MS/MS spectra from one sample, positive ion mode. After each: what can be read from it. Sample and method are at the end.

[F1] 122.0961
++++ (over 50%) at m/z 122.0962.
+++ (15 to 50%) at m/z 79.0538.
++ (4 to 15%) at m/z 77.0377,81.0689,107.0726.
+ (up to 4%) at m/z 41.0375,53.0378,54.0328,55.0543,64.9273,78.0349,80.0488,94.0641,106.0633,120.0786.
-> The ion is C8H12N+. Confidence 1.00. Eluted at 842 s.
Peaks: 122.0962 = precursor | 107.0726 = C7H9N+• | 94.0641 = C6H8N+ (C2H4 lost) | 81.0689 = C6H9+ (C2H3N lost) | 80.0488 = C5H6N+ (C3H6 lost) | 79.0538 = C6H7+ (C2H5N lost) | 77.0377 = C6H5+ (C2H7N lost) | 55.0543 = C4H7+ (C4H5N lost) | 54.0328 = C3H4N+ (C5H8 lost) | 53.0378 = C4H5+ (C4H7N lost) | 41.0375 = C3H5+ (C5H7N lost)

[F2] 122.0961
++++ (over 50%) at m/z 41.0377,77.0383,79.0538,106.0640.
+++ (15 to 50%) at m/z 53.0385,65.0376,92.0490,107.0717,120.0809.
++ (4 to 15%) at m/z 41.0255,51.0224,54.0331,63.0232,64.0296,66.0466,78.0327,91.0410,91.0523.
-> Likely formula C8H11N ([M+H]+, ion C8H12N+). Likely class: Pyridines and derivatives. Confidence 0.98. Eluted at 839 s.
Candidates for C8H11N [M+H]+, with the chance of each: 2,4,6-Trimethylpyridine, Cc1cc(C)nc(C)c1 (28%) | 2,3,6-trimethylpyridine, Cc1ccc(C)c(C)n1 (6%) | 2,3,5-Trimethylpyridine, Cc1cnc(C)c(C)c1 (4%) | other (62%)
Peaks: 107.0717 = C7H9N+• | 106.0640 = C7H8N+ (CH4 lost) | 92.0490 = C6H6N+ (C2H6 lost) | 79.0538 = C6H7+ (C2H5N lost) | 78.0327 = C5H4N+ (C3H8 lost) | 77.0383 = C6H5+ (C2H7N lost) | 65.0376 = C5H5+ (C3H7N lost) | 63.0232 = C5H3+ (C3H9N lost) | 54.0331 = C3H4N+ (C5H8 lost) | 53.0385 = C4H5+ (C4H7N lost) | 51.0224 = C4H3+ (C4H9N lost) | 41.0377 = C3H5+ (C5H7N lost)

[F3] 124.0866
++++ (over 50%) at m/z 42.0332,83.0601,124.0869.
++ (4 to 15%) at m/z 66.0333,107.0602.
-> The ion is C6H10N3+. Confidence 0.98. Eluted at 842 s.
Peaks: 124.0869 = precursor | 107.0602 = C6H7N2+ (NH3 lost) | 83.0601 = C4H7N2+ (C2H3N lost) | 66.0333 = C4H4N+ (C2H6N2 lost) | 42.0332 = C2H4N+ (C4H6N2 lost)

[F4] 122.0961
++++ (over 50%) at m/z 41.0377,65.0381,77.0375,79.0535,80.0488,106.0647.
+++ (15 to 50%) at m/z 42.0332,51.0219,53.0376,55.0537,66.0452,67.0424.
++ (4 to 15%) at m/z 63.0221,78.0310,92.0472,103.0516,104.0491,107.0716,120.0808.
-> Likely formula C8H11N ([M+H]+, ion C8H12N+). Confidence 0.99. Eluted at 837 s.
Candidates for C8H11N [M+H]+, with the chance of each: 2,4,6-Trimethylpyridine, Cc1cc(C)nc(C)c1 (28%) | 2,3,6-trimethylpyridine, Cc1ccc(C)c(C)n1 (6%) | 2,3,5-Trimethylpyridine, Cc1cnc(C)c(C)c1 (4%) | other (62%)
Peaks: 106.0647 = C7H8N+ (CH4 lost) | 80.0488 = C5H6N+ (C3H6 lost) | 79.0535 = C6H7+ (C2H5N lost) | 77.0375 = C6H5+ (C2H7N lost) | 65.0381 = C5H5+ (C3H7N lost) | 63.0221 = C5H3+ (C3H9N lost) | 55.0537 = C4H7+ (C4H5N lost) | 53.0376 = C4H5+ (C4H7N lost) | 51.0219 = C4H3+ (C4H9N lost) | 42.0332 = C2H4N+ (C6H8 lost) | 41.0377 = C3H5+ (C5H7N lost)

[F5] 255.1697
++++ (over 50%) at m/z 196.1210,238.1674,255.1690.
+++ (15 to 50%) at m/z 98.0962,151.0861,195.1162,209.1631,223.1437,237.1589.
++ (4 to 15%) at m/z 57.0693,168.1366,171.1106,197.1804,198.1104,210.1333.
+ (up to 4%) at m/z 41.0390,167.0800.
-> Likely formula C13H22N2O3 ([M+H]+, ion C13H23N2O3+). Likely class: Diazines. Confidence 0.84. Eluted at 834 s.
Peaks: 255.1690 = precursor | 238.1674 = C13H22N2O2+• | 237.1589 = C13H21N2O2+ (H2O lost) | 223.1437 = C12H19N2O2+ (CH4O lost) | 209.1631 = C12H21N2O+ (CH2O2 lost) | 196.1210 = C10H16N2O2+• | 151.0861 = C8H11N2O+ (C5H12O2 lost) | 98.0962 = C6H12N+ (C7H11NO3 lost) | 57.0693 = C4H9+ (C9H14N2O3 lost) | 41.0390 = C3H5+

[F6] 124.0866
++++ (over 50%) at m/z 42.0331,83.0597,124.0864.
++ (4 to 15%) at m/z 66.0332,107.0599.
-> The ion is C6H10N3+. Confidence 1.00. Eluted at 840 s.
Peaks: 124.0864 = precursor | 107.0599 = C6H7N2+ (NH3 lost) | 83.0597 = C4H7N2+ (C2H3N lost) | 66.0332 = C4H4N+ (C2H6N2 lost) | 42.0331 = C2H4N+ (C4H6N2 lost)

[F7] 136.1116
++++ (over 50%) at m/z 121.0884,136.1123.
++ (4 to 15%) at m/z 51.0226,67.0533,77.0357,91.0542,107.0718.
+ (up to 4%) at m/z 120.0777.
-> The ion is C9H14N+. Confidence 1.00. Eluted at 842 s.
Peaks: 136.1123 = precursor | 121.0884 = C8H11N+• | 91.0542 = C7H7+ (C2H7N lost) | 67.0533 = C5H7+ (C4H7N lost) | 51.0226 = C4H3+ (C5H11N lost)

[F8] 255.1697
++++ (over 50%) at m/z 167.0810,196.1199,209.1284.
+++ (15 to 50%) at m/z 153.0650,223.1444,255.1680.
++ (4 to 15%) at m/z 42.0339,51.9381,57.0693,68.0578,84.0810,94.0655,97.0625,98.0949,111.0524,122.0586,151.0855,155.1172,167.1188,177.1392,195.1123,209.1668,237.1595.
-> Tentative composition C13H23N2O3+. Confidence 0.73. Eluted at 838 s.
Peaks: 255.1680 = precursor | 237.1595 = C13H21N2O2+ (H2O lost) | 223.1444 = C12H19N2O2+ (CH4O lost) | 209.1284 = C11H17N2O2+ (C2H6O lost) | 196.1199 = C10H16N2O2+• | 195.1123 = C10H15N2O2+ (C3H8O lost) | 177.1392 = C11H17N2+ (C2H6O3 lost) | 167.0810 = C8H11N2O2+ (C5H12O lost) | 155.1172 = C8H15N2O+ (C5H8O2 lost) | 153.0650 = C7H9N2O2+ (C6H14O lost) | 151.0855 = C8H11N2O+ (C5H12O2 lost) | 94.0655 = C6H8N+ (C7H15NO3 lost) | 84.0810 = C5H10N+ (C8H13NO3 lost) | 57.0693 = C4H9+ (C9H14N2O3 lost) | 42.0339 = C2H4N+

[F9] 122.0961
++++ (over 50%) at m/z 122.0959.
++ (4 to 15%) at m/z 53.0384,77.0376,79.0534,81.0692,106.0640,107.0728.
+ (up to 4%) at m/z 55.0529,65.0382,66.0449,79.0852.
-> The ion is C8H12N+. Likely class: Pyridines and derivatives. Confidence 1.00. Eluted at 837 s.
Peaks: 122.0959 = precursor | 107.0728 = C7H9N+• | 106.0640 = C7H8N+ (CH4 lost) | 81.0692 = C6H9+ (C2H3N lost) | 79.0534 = C6H7+ (C2H5N lost) | 77.0376 = C6H5+ (C2H7N lost) | 65.0382 = C5H5+ (C3H7N lost) | 53.0384 = C4H5+ (C4H7N lost)

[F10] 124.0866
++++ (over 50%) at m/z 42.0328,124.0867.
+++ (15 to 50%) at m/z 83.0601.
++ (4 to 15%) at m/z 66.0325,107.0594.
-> The ion is C6H10N3+. Confidence 1.00. Eluted at 836 s.
Peaks: 124.0867 = precursor | 107.0594 = C6H7N2+ (NH3 lost) | 83.0601 = C4H7N2+ (C2H3N lost) | 42.0328 = C2H4N+ (C4H6N2 lost)

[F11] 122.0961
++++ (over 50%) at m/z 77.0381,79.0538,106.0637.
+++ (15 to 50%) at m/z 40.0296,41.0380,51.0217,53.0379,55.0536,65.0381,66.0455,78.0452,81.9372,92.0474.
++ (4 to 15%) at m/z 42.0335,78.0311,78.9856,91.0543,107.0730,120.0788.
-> The ion is C8H12N+. Confidence 1.00. Eluted at 836 s.
Peaks: 91.0543 = C7H7+ (CH5N lost) | 79.0538 = C6H7+ (C2H5N lost) | 78.0452 = C6H6+• | 77.0381 = C6H5+ (C2H7N lost) | 65.0381 = C5H5+ (C3H7N lost) | 55.0536 = C4H7+ (C4H5N lost) | 53.0379 = C4H5+ (C4H7N lost) | 42.0335 = C2H4N+ (C6H8 lost) | 41.0380 = C3H5+ (C5H7N lost)

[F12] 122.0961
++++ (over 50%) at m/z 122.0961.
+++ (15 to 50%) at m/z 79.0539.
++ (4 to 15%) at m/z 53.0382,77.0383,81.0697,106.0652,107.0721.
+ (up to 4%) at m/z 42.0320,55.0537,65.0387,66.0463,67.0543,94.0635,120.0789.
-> Likely formula C8H11N ([M+H]+, ion C8H12N+). Confidence 0.97. Eluted at 839 s.
Candidates for C8H11N [M+H]+, with the chance of each: 2,4,6-Trimethylpyridine, Cc1cc(C)nc(C)c1 (48%) | 2,3,6-trimethylpyridine, Cc1ccc(C)c(C)n1 (6%) | other (46%)
Peaks: 122.0961 = precursor | 107.0721 = C7H9N+• | 106.0652 = C7H8N+ (CH4 lost) | 81.0697 = C6H9+ (C2H3N lost) | 79.0539 = C6H7+ (C2H5N lost) | 77.0383 = C6H5+ (C2H7N lost) | 67.0543 = C5H7+ (C3H5N lost) | 65.0387 = C5H5+ (C3H7N lost) | 55.0537 = C4H7+ (C4H5N lost) | 53.0382 = C4H5+ (C4H7N lost)

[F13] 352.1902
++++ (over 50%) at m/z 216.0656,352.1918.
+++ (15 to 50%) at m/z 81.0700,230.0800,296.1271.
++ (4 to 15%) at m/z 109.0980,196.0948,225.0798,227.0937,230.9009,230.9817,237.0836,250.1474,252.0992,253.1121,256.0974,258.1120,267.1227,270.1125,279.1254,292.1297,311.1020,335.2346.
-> The ion is C22H26NO3+. Confidence 0.97. Eluted at 836 s.
Peaks: 352.1918 = precursor | 296.1271 = C18H18NO3+ (C4H8 lost) | 270.1125 = C16H16NO3+ (C6H10 lost) | 258.1120 = C15H16NO3+ (C7H10 lost) | 256.0974 = C15H14NO3+ (C7H12 lost) | 230.0800 = C13H12NO3+ (C9H14 lost) | 216.0656 = C12H10NO3+ (C10H16 lost) | 81.0700 = C6H9+

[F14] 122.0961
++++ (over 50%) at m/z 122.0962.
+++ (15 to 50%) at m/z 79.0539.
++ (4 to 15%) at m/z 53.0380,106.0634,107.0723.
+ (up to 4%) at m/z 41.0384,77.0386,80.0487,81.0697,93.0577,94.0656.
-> Likely formula C8H11N ([M+H]+, ion C8H12N+). Confidence 0.98. Eluted at 836 s.
Candidates for C8H11N [M+H]+, with the chance of each: 2,4,6-Trimethylpyridine, Cc1cc(C)nc(C)c1 (48%) | 2,3,6-trimethylpyridine, Cc1ccc(C)c(C)n1 (6%) | other (46%)
Peaks: 122.0962 = precursor | 107.0723 = C7H9N+• | 94.0656 = C6H8N+ (C2H4 lost) | 81.0697 = C6H9+ (C2H3N lost) | 80.0487 = C5H6N+ (C3H6 lost) | 79.0539 = C6H7+ (C2H5N lost) | 77.0386 = C6H5+ (C2H7N lost) | 53.0380 = C4H5+ (C4H7N lost) | 41.0384 = C3H5+ (C5H7N lost)

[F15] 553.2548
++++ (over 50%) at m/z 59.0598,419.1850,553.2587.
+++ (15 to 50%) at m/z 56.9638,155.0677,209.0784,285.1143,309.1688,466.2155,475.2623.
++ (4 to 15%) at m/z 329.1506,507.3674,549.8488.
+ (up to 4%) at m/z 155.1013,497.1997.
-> No annotation. Eluted at 839 s.

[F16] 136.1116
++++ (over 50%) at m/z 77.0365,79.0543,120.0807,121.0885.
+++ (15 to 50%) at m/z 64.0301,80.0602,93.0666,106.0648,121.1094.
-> The ion is C9H14N+. Confidence 1.00. Eluted at 842 s.
Peaks: 121.0885 = C8H11N+• | 120.0807 = C8H10N+ (CH4 lost) | 106.0648 = C7H8N+ (C2H6 lost) | 79.0543 = C6H7+ (C3H7N lost) | 64.0301 = C5H4+•

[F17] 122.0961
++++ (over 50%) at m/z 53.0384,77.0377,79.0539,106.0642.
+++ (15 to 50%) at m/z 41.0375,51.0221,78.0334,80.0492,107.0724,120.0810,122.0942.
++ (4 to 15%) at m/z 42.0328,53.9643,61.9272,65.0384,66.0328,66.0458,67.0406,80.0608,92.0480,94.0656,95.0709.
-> The ion is C8H12N+. Confidence 1.00. Eluted at 843 s.
Peaks: 107.0724 = C7H9N+• | 106.0642 = C7H8N+ (CH4 lost) | 94.0656 = C6H8N+ (C2H4 lost) | 80.0492 = C5H6N+ (C3H6 lost) | 79.0539 = C6H7+ (C2H5N lost) | 78.0334 = C5H4N+ (C3H8 lost) | 77.0377 = C6H5+ (C2H7N lost) | 66.0328 = C4H4N+ (C4H8 lost) | 65.0384 = C5H5+ (C3H7N lost) | 53.0384 = C4H5+ (C4H7N lost) | 51.0221 = C4H3+ (C4H9N lost) | 42.0328 = C2H4N+ (C6H8 lost)

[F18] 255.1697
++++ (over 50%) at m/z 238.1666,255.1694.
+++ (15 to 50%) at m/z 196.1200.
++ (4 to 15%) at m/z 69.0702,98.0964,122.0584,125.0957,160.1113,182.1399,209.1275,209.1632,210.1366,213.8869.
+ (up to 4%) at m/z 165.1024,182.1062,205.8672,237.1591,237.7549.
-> Likely formula C13H22N2O3 ([M+H]+, ion C13H23N2O3+). Confidence 0.82. Eluted at 838 s.
Peaks: 255.1694 = precursor | 238.1666 = C13H22N2O2+• | 237.1591 = C13H21N2O2+ (H2O lost) | 210.1366 = C11H18N2O2+• | 209.1632 = C12H21N2O+ (CH2O2 lost) | 209.1275 = C11H17N2O2+ (C2H6O lost) | 196.1200 = C10H16N2O2+• | 165.1024 = C9H13N2O+ (C4H10O2 lost) | 160.1113 = C11H14N+ (C2H9NO3 lost) | 125.0957 = C8H13O+ (C5H10N2O2 lost) | 98.0964 = C6H12N+ (C7H11NO3 lost) | 69.0702 = C5H9+ (C8H14N2O3 lost)

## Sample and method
Source: Aspergillus section Flavi
Mass spectrometer: Agilent Quadrupole Time-of-Flight LC/MS
Preparation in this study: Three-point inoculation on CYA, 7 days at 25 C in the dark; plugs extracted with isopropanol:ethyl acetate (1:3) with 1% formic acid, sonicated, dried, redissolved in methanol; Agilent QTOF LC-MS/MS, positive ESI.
Medium: Czapek yeast agar (CYA)
Extract: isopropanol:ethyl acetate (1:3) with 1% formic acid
Material: agar culture plugs
Time: 7 days
Dataset: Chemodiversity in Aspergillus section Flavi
